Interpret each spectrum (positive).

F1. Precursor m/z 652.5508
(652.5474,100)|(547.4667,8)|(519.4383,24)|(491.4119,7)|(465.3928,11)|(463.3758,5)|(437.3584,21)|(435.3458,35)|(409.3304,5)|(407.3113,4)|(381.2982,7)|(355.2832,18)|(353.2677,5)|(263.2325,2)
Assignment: [M+NH4]+ of TG 36:2, C39H70O6 (rule-based lipid annotation). It comes off at 8.0 min.
Assigned peaks: 353.2677: C21H37O4+; 355.2832: C21H39O4+; 381.2982: C23H41O4+; 409.3304: C25H45O4+; 435.3458: C27H47O4+; 463.3758: C29H51O4+; 465.3928: C29H53O4+; 491.4119: C31H55O4+; 519.4383: C33H59O4+; 652.5474: precursor

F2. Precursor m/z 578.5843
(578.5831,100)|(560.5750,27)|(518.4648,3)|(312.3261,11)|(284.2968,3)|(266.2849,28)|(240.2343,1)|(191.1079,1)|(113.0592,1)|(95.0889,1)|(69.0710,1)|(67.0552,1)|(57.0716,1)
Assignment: Ion formula C38H76NO2+; adduct and structure open. It comes off at 8.1 min.
Assigned peaks: 266.2849: C18H36N+; 312.3261: C20H42NO+; 560.5750: C38H74NO+ (loss of H2O); 578.5831: precursor

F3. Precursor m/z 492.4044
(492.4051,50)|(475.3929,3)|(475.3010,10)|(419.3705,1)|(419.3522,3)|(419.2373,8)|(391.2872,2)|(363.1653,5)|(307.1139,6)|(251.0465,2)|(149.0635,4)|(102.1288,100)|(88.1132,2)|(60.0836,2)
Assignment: Unknown. It comes off at 8.2 min.

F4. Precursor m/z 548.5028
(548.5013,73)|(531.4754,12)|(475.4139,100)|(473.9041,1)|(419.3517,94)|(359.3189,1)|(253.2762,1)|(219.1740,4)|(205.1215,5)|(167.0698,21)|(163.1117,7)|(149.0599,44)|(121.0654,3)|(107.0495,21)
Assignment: Ion formula C35H66NO3+; adduct and structure open. Likely class: Fatty Acyls. It comes off at 8.2 min.
Assigned peaks: 107.0495: C7H7O+; 149.0599: C9H9O2+; 163.1117: C11H15O+; 167.0698: C9H11O3+; 205.1215: C13H17O2+; 219.1740: C15H23O+; 419.3517: C27H47O3+; 475.4139: C31H55O3+ (loss of C4H11N); 531.4754: C35H63O3+ (loss of NH3); 548.5013: precursor

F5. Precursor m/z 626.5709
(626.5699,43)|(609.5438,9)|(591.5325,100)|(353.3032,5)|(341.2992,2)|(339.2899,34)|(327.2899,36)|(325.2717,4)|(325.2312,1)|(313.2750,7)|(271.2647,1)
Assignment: Lipid: DG 17:0_18:1 (C38H72O5, [M+NH4]+). It comes off at 8.2 min.
Assigned peaks: 313.2750: C19H37O3+; 327.2899: C20H39O3+; 339.2899: C21H39O3+; 353.3032: C22H41O3+; 591.5325: C38H71O4+ (loss of H2O + NH3); 609.5438: C38H73O5+ (loss of NH3); 626.5699: precursor

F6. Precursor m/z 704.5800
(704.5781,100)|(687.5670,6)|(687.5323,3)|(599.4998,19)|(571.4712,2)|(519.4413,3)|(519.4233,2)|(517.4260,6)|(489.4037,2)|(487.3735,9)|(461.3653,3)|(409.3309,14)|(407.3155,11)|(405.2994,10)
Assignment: triacylglycerol; TG 40:4; C43H74O6; [M+NH4]+. It comes off at 8.3 min.
Assigned peaks: 405.2994: C25H41O4+; 407.3155: C25H43O4+; 409.3309: C25H45O4+; 461.3653: C29H49O4+; 517.4260: C33H57O4+; 519.4413: C33H59O4+; 571.4712: C37H63O4+; 599.4998: C39H67O4+; 704.5781: precursor

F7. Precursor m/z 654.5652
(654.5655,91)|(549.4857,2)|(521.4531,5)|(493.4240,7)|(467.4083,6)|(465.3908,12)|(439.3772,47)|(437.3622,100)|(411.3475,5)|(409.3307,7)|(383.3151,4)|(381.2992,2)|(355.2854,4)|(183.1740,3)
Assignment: Lipid: TG 36:1 (C39H72O6, [M+NH4]+). It comes off at 8.3 min.
Assigned peaks: 383.3151: C23H43O4+; 409.3307: C25H45O4+; 411.3475: C25H47O4+; 437.3622: C27H49O4+; 439.3772: C27H51O4+; 465.3908: C29H53O4+; 467.4083: C29H55O4+; 493.4240: C31H57O4+; 521.4531: C33H61O4+; 654.5655: precursor

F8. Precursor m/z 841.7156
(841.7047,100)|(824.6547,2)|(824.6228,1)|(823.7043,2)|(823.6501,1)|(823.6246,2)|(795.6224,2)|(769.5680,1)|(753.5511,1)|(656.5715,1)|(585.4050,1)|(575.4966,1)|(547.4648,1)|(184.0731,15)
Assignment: sphingomyelin; SM 44:2;O2; C49H97N2O6P; [M+H]+. It comes off at 8.3 min.
Assigned peaks: 184.0731: C5H15NO4P+; 656.5715: C39H79NO4P+; 823.7043: C49H96N2O5P+ (loss of H2O)

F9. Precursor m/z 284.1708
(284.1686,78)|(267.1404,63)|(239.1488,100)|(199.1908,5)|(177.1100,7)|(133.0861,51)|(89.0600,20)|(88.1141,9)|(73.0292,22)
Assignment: Ion C11H26NO7+, likely [M+NH4]+ of C11H22O7; structure open. It comes off at 8.3 min.
Possible structures for C11H22O7 [M+NH4]+ (probability): O=COCCOCCOCCOCCOCCO (in silico) (22%); something else (78%)
Assigned peaks: 73.0292: C3H5O2+; 89.0600: C4H9O2+; 133.0861: C6H13O3+; 239.1488: C10H23O6+ (loss of CH3NO); 284.1686: precursor

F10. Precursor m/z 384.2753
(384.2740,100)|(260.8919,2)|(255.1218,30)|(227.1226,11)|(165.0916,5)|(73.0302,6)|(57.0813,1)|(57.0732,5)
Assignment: Unknown. It comes off at 8.3 min.

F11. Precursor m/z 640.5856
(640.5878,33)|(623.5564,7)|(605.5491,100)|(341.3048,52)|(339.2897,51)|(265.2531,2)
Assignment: Fragments are those of a diacylglycerol. Mass fits DG 18:0_18:1, C39H74O5, as [M+NH4]+. It comes off at 8.4 min.
Assigned peaks: 339.2897: C21H39O3+; 341.3048: C21H41O3+; 605.5491: C39H73O4+ (loss of H2O + NH3); 640.5878: precursor

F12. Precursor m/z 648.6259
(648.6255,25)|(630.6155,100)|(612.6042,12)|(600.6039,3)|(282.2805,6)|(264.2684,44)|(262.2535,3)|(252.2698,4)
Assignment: [M+H]+ of Cer 18:1;O2/24:1, C42H81NO3 (rule-based lipid annotation). It comes off at 8.4 min.
Assigned peaks: 264.2684: C18H34N+; 282.2805: C18H36NO+; 612.6042: C42H78NO+ (loss of 2 H2O); 630.6155: C42H80NO2+ (loss of H2O); 648.6255: precursor

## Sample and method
Source: Homo sapiens
Run details: material: subcutaneous adipose tissue; method: QTOF positive mode; treatment: before acute exercise
Dataset: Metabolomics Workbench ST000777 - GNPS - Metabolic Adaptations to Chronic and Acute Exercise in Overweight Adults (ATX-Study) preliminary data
Keywords: Metabolomics Workbench, ST000777, MS analysis
